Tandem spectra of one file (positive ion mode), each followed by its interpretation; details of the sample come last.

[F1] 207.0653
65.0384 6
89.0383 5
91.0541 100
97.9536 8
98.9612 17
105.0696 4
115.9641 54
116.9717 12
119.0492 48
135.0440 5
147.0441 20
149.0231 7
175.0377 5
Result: Composition C11H11O4+; not identified further. Estimated probability 1.00. It comes off at 6.7 min.
Annotated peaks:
  65.0384 C5H5+
  89.0383 C7H5+
  91.0541 C7H7+
  105.0696 C8H9+
  119.0492 C8H7O+
  135.0440 C8H7O2+
  147.0441 C9H7O2+
  149.0231 C8H5O3+
  175.0377 C10H7O3+
Structure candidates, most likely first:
  Sinapic acid, COc1cc(C=CC(=O)O)cc(OC)c1O as [M+H-H2O]+ 30%
  3-(4-hydroxy-3,5-dimethoxyphenyl)prop-2-ynal, COc1cc(C#CC=O)cc(OC)c1O as [M+H]+ 6%
  something else 64%

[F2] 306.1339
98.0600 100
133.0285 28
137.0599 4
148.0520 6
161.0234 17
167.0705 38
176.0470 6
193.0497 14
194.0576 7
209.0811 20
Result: C16H20NO5+; most likely C16H19NO5 as [M+H]+. No structure assigned. Estimated probability 0.96. It comes off at 6.8 min.
Annotated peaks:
  98.0600 C5H8NO+
  133.0285 C8H5O2+
  137.0599 C8H9O2+
  161.0234 C9H5O3+
  167.0705 C9H11O3+
  193.0497 C10H9O4+
  209.0811 C11H13O4+
Structure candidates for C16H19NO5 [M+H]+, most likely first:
  COc1cc(CCC(=O)N2CCC=CC2=O)cc(O)c1OC (in silico) 16%
  something else 84%

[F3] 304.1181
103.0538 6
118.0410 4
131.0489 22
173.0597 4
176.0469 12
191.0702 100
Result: Composition C16H18NO5+; not identified further. Estimated probability 0.99. It comes off at 6.8 min.
Annotated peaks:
  103.0538 C8H7+
  131.0489 C9H7O+
  173.0597 C11H9O2+
  176.0469 C10H8O3+•
  191.0702 C11H11O3+

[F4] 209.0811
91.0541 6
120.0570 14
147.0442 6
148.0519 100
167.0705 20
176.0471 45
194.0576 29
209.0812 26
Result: Composition C11H13O4+; not identified further. Estimated probability 1.00. It comes off at 6.8 min.
Annotated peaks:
  91.0541 C7H7+
  120.0570 C8H8O+•
  147.0442 C9H7O2+
  148.0519 C9H8O2+•
  167.0705 C9H11O3+
  176.0471 C10H8O3+•
  194.0576 C10H10O4+•
  209.0812 C11H13O4+ precursor

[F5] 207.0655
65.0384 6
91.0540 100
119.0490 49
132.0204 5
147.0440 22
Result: Composition C11H11O4+; not identified further. Class: Cinnamic acids and derivatives. Estimated probability 1.00. It comes off at 6.8 min.
Annotated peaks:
  65.0384 C5H5+
  91.0540 C7H7+
  119.0490 C8H7O+
  147.0440 C9H7O2+

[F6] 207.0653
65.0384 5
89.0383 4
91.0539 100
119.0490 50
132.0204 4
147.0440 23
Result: Composition C11H11O4+; not identified further. Estimated probability 1.00. It comes off at 6.9 min.
Annotated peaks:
  65.0384 C5H5+
  89.0383 C7H5+
  91.0539 C7H7+
  119.0490 C8H7O+
  147.0440 C9H7O2+

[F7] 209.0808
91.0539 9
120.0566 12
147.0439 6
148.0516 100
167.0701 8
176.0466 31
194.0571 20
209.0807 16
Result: Composition C11H13O4+; not identified further. Estimated probability 1.00. It comes off at 7.0 min.
Annotated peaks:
  91.0539 C7H7+
  120.0566 C8H8O+•
  147.0439 C9H7O2+
  148.0516 C9H8O2+•
  167.0701 C9H11O3+
  176.0466 C10H8O3+•
  194.0571 C10H10O4+•
  209.0807 C11H13O4+ precursor

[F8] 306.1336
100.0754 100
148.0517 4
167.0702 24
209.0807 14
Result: Tentative composition C16H20NO5+. Estimated probability 0.78. It comes off at 7.0 min.
Annotated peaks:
  100.0754 C5H10NO+
  167.0702 C9H11O3+
  209.0807 C11H13O4+
Structure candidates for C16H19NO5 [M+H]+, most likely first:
  COc1cc(CCC(=O)N2CCC=CC2=O)cc(O)c1OC (in silico) 12%
  COc1cc(CCC(=O)N2CCC=CC2=O)cc(OC)c1O (in silico) 4%
  something else 84%

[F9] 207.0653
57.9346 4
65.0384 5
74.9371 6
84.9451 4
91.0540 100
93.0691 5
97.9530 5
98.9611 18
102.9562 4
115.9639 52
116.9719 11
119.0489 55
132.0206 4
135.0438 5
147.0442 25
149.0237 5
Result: Composition C11H11O4+; not identified further. Estimated probability 1.00. It comes off at 7.0 min.
Annotated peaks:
  65.0384 C5H5+
  91.0540 C7H7+
  93.0691 C7H9+
  119.0489 C8H7O+
  135.0438 C8H7O2+
  147.0442 C9H7O2+
  149.0237 C8H5O3+
Structure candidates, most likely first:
  Sinapic acid, COc1cc(C=CC(=O)O)cc(OC)c1O as [M+H-H2O]+ 30%
  3-(4-hydroxy-3,5-dimethoxyphenyl)prop-2-ynal, COc1cc(C#CC=O)cc(OC)c1O as [M+H]+ 6%
  something else 64%

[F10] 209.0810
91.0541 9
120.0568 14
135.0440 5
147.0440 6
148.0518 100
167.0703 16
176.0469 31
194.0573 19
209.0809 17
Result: Composition C11H13O4+; not identified further. Estimated probability 1.00. It comes off at 7.1 min.
Annotated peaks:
  91.0541 C7H7+
  120.0568 C8H8O+•
  135.0440 C8H7O2+
  147.0440 C9H7O2+
  148.0518 C9H8O2+•
  167.0703 C9H11O3+
  176.0469 C10H8O3+•
  194.0573 C10H10O4+•
  209.0809 C11H13O4+ precursor

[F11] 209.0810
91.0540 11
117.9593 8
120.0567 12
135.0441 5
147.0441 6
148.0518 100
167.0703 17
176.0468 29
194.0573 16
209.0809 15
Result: Composition C11H13O4+; not identified further. Estimated probability 1.00. It comes off at 7.2 min.
Annotated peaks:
  91.0540 C7H7+
  120.0567 C8H8O+•
  135.0441 C8H7O2+
  147.0441 C9H7O2+
  148.0518 C9H8O2+•
  167.0703 C9H11O3+
  176.0468 C10H8O3+•
  194.0573 C10H10O4+•
  209.0809 C11H13O4+ precursor

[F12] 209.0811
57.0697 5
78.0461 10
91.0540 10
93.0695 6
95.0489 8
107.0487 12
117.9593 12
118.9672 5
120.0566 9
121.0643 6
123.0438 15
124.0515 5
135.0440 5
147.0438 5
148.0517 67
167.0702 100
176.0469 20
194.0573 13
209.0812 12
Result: Composition C11H13O4+; not identified further. Estimated probability 1.00. It comes off at 7.4 min.
Annotated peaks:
  57.0697 C4H9+
  78.0461 C6H6+•
  91.0540 C7H7+
  93.0695 C7H9+
  95.0489 C6H7O+
  107.0487 C7H7O+
  121.0643 C8H9O+
  123.0438 C7H7O2+
  135.0440 C8H7O2+
  147.0438 C9H7O2+
  148.0517 C9H8O2+•
  167.0702 C9H11O3+
  176.0469 C10H8O3+•
  194.0573 C10H10O4+•
  209.0812 C11H13O4+ precursor

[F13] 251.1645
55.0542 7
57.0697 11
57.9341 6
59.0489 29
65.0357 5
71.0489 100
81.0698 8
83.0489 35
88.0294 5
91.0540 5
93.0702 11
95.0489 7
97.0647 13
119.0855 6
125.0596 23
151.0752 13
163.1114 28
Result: Tentative composition C15H23O3+. Another ion of the same compound would help confirm this. Estimated probability 0.75. It comes off at 7.5 min.
Annotated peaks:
  55.0542 C4H7+
  57.0697 C4H9+
  59.0489 C3H7O+
  71.0489 C4H7O+
  81.0698 C6H9+
  83.0489 C5H7O+
  91.0540 C7H7+
  93.0702 C7H9+
  95.0489 C6H7O+
  97.0647 C6H9O+
  119.0855 C9H11+
  125.0596 C7H9O2+
  151.0752 C9H11O2+
  163.1114 C11H15O+

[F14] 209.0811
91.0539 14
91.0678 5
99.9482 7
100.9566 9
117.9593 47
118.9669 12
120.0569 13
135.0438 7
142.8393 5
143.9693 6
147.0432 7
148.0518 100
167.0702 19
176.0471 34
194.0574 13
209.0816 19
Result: C11H13O4+; most likely C11H12O4 as [M+H]+. No structure assigned. Estimated probability 0.95. It comes off at 8.0 min.
Annotated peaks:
  91.0539 C7H7+
  120.0569 C8H8O+•
  135.0438 C8H7O2+
  147.0432 C9H7O2+
  148.0518 C9H8O2+•
  167.0702 C9H11O3+
  176.0471 C10H8O3+•
  194.0574 C10H10O4+•
  209.0816 C11H13O4+ precursor
Structure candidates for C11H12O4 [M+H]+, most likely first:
  COc1cc2c(c(O)c1OC)C(=O)CC2 (in silico) 9%
  COc1cc2c(c(OC)c1O)C(=O)CC2 (in silico) 4%
  something else 87%

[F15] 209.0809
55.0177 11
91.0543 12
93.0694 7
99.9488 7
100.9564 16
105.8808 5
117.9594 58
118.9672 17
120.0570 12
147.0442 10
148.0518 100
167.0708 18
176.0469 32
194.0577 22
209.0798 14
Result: C11H13O4+; most likely C11H12O4 as [M+H]+. No structure assigned. Estimated probability 0.94. It comes off at 8.1 min.
Annotated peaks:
  55.0177 C3H3O+
  91.0543 C7H7+
  93.0694 C7H9+
  120.0570 C8H8O+•
  147.0442 C9H7O2+
  148.0518 C9H8O2+•
  167.0708 C9H11O3+
  176.0469 C10H8O3+•
  194.0577 C10H10O4+•
  209.0798 C11H13O4+ precursor

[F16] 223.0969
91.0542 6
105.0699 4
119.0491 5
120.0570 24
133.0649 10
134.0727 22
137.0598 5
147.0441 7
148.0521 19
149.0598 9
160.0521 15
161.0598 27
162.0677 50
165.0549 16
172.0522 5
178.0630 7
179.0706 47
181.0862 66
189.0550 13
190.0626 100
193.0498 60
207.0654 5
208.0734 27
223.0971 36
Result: Composition C12H15O4+; not identified further. Estimated probability 1.00. It comes off at 8.1 min.
Annotated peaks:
  91.0542 C7H7+
  105.0699 C8H9+
  119.0491 C8H7O+
  120.0570 C8H8O+•
  133.0649 C9H9O+
  134.0727 C9H10O+•
  137.0598 C8H9O2+
  147.0441 C9H7O2+
  148.0521 C9H8O2+•
  149.0598 C9H9O2+
  160.0521 C10H8O2+•
  161.0598 C10H9O2+
  162.0677 C10H10O2+•
  165.0549 C9H9O3+
  179.0706 C10H11O3+
  181.0862 C10H13O3+
  189.0550 C11H9O3+
  190.0626 C11H10O3+•
  193.0498 C10H9O4+
  207.0654 C11H11O4+
  208.0734 C11H12O4+•
  223.0971 C12H15O4+ precursor

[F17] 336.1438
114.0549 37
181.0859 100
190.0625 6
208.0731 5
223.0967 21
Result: Tentative composition C17H22NO6+. Estimated probability 0.82. It comes off at 8.1 min.
Annotated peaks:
  114.0549 C5H8NO2+
  181.0859 C10H13O3+
  223.0967 C12H15O4+

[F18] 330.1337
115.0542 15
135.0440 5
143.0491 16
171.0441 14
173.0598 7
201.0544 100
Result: Composition C18H20NO5+; not identified further. Estimated probability 1.00. It comes off at 8.3 min.
Annotated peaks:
  115.0542 C9H7+
  135.0440 C8H7O2+
  143.0491 C10H7O+
  171.0441 C11H7O2+
  173.0598 C11H9O2+
  201.0544 C12H9O3+

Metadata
Sample origin: Piper
Mass spectrometer: Orbitrap ID-X
Preparation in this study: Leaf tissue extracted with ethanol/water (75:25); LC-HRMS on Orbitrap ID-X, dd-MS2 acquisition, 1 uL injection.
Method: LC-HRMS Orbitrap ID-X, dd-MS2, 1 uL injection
Material: leaf
Extract: ethanol/water 75:25
Data set: Piper Plants LC-HRMS Screening
